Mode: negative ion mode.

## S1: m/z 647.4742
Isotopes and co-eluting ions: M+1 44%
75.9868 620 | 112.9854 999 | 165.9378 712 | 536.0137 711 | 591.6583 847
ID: Unknown. RT 15.6 min. Collision energy 30.

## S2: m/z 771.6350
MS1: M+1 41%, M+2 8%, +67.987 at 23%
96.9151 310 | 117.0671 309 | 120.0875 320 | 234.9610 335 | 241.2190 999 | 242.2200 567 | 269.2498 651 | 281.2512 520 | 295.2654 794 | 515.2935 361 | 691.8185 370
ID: Not annotated. RT 15.6 min. Collision energy 30.

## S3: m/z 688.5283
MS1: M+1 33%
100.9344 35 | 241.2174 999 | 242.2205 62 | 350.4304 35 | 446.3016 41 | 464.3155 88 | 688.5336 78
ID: C38H75NO7P-; most likely C38H76NO7P as [M-H]-. No structure assigned. Class: Glycerophospholipids. Estimated probability 0.99. RT 15.6 min. Collision energy 30.
Assigned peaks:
m/z 241.2174 C15H29O2-
m/z 464.3155 C23H47NO6P-
m/z 688.5336 precursor

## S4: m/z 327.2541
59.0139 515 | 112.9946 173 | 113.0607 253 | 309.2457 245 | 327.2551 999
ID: The ion is C19H35O4-. Estimated probability 0.99. RT 15.6 min. Collision energy 30.
Assigned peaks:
m/z 59.0139 C2H3O2-
m/z 113.0607 C6H9O2-
m/z 327.2551 precursor

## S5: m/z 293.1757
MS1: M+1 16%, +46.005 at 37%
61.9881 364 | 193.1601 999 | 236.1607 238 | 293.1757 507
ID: The ion is C17H25O4-. Estimated probability 0.96. RT 15.6 min. Collision energy 30.
Assigned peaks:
m/z 193.1601 C13H21O- loss of C4H4O3
m/z 293.1757 precursor

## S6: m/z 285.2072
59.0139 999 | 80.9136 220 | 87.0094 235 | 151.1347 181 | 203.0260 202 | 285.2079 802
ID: The ion is C16H29O4-. Estimated probability 0.92. RT 15.6 min. Collision energy 30.
Assigned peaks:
m/z 59.0139 C2H3O2-
m/z 87.0094 C3H3O3- loss of C13H26O
m/z 285.2079 precursor

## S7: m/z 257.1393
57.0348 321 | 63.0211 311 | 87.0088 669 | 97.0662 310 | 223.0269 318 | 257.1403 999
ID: The ion is C13H21O5-. Estimated probability 0.92. RT 15.6 min. Collision energy 30.
Assigned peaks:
m/z 57.0348 C3H5O-
m/z 87.0088 C3H3O3- loss of C10H18O2
m/z 97.0662 C6H9O- loss of C7H12O4
m/z 257.1403 precursor

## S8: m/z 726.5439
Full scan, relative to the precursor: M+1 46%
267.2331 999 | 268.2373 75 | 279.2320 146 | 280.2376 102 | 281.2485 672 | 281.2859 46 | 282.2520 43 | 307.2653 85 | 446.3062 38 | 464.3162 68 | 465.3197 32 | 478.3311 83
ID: C41H77NO7P-; most likely C41H78NO7P as [M-H]-. No structure assigned. Class: Glycerophospholipids. Estimated probability 0.98. RT 15.6 min. Collision energy 30.
Assigned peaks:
m/z 267.2331 C17H31O2-
m/z 279.2320 C18H31O2-
m/z 281.2485 C18H33O2-
m/z 281.2859 C19H37O-
m/z 478.3311 C24H49NO6P-

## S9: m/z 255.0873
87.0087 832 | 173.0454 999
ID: The ion is C12H15O6-. Estimated probability 0.97. RT 15.6 min. Collision energy 30.
Assigned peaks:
m/z 87.0087 C3H3O3- loss of C9H12O3
m/z 173.0454 C7H9O5- loss of C5H6O

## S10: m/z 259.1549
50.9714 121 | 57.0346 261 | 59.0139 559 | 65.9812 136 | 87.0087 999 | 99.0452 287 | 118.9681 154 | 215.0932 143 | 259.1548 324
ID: The ion is C13H23O5-. Estimated probability 1.00. RT 15.6 min. Collision energy 30.
Assigned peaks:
m/z 57.0346 C3H5O-
m/z 59.0139 C2H3O2-
m/z 87.0087 C3H3O3- loss of C10H20O2
m/z 99.0452 C5H7O2- loss of C8H16O3
m/z 215.0932 C10H15O5- loss of C3H8
m/z 259.1548 precursor

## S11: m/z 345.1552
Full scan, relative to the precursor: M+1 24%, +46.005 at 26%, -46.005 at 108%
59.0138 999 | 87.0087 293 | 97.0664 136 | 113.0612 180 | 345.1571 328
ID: The ion is C16H25O8-. Estimated probability 0.97. RT 15.6 min. Collision energy 30.
Assigned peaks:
m/z 59.0138 C2H3O2-
m/z 87.0087 C3H3O3-
m/z 97.0664 C6H9O-
m/z 113.0612 C6H9O2-
m/z 345.1571 precursor

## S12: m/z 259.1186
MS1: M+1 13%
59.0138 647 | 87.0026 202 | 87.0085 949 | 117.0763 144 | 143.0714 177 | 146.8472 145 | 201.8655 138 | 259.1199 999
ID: The ion is C12H19O6-. Estimated probability 0.99. RT 15.6 min. Collision energy 30.
Assigned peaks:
m/z 59.0138 C2H3O2-
m/z 87.0085 C3H3O3- loss of C9H16O3
m/z 143.0714 C7H11O3- loss of C5H8O3
m/z 259.1199 precursor

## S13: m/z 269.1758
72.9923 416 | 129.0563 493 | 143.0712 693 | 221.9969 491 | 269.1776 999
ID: The ion is C15H25O4-. Estimated probability 0.97. RT 15.6 min. Collision energy 30.
Assigned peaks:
m/z 72.9923 C2HO3- loss of C13H24O
m/z 129.0563 C6H9O3- loss of C9H16O
m/z 143.0712 C7H11O3- loss of C8H14O
m/z 269.1776 precursor

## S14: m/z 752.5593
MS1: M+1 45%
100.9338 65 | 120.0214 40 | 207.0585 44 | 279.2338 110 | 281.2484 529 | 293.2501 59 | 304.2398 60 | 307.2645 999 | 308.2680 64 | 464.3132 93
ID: [M-H]- of PE O-38:4, C43H80NO7P. Estimated probability 0.98. RT 15.6 min. Collision energy 30.
Assigned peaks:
m/z 279.2338 C18H31O2-
m/z 281.2484 C18H33O2-
m/z 307.2645 C20H35O2-

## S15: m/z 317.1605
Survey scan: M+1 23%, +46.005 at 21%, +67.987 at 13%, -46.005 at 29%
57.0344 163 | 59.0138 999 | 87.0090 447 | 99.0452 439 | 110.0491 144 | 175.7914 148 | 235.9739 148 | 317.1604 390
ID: The ion is C15H25O7-. Estimated probability 0.92. RT 15.6 min. Collision energy 30.
Assigned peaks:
m/z 57.0344 C3H5O-
m/z 59.0138 C2H3O2-
m/z 87.0090 C3H3O3-
m/z 99.0452 C5H7O2-
m/z 317.1604 precursor

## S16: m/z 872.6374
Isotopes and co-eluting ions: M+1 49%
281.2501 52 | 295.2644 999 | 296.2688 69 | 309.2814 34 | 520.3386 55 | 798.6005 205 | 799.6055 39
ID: PC 19:1_19:1, C46H88NO8P, [M+CH3COO]-; phosphatidylcholine by its class-specific fragments. Chain lengths come from the fragments; sn-positions and double-bond positions are open. RT 15.6 min. Collision energy 30.
Assigned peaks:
m/z 295.2644 C19H35O2-
m/z 798.6005 C45H85NO8P- loss of C3H6O2

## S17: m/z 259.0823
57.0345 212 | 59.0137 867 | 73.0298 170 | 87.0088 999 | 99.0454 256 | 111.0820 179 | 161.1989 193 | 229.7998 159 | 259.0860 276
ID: The ion is C11H15O7-. Estimated probability 0.99. RT 15.6 min. Collision energy 30.
Assigned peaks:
m/z 57.0345 C3H5O-
m/z 59.0137 C2H3O2-
m/z 73.0298 C3H5O2- loss of C8H10O5
m/z 87.0088 C3H3O3- loss of C8H12O4
m/z 99.0454 C5H7O2- loss of C6H8O5
m/z 111.0820 C7H11O- loss of C4H4O6

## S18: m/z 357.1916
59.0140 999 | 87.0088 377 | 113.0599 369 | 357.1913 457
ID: The ion is C18H29O7-. Estimated probability 0.99. RT 15.6 min. Collision energy 30.
Assigned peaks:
m/z 59.0140 C2H3O2-
m/z 87.0088 C3H3O3-
m/z 113.0599 C6H9O2-
m/z 357.1913 precursor

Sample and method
Organism: Caenorhabditis elegans
Mass spectrometer: Thermo Orbitrap ID-X Tribrid
Genotype: osm-8(dr170) mutant
Material: whole worms (day 1 adults)
Time: day 1 adult
Medium: NGM plates with OP50, 51 mM NaCl
Method: negative mode lipidomics, C18
Sample metadata: sample source: C.Elegans tissue
Project: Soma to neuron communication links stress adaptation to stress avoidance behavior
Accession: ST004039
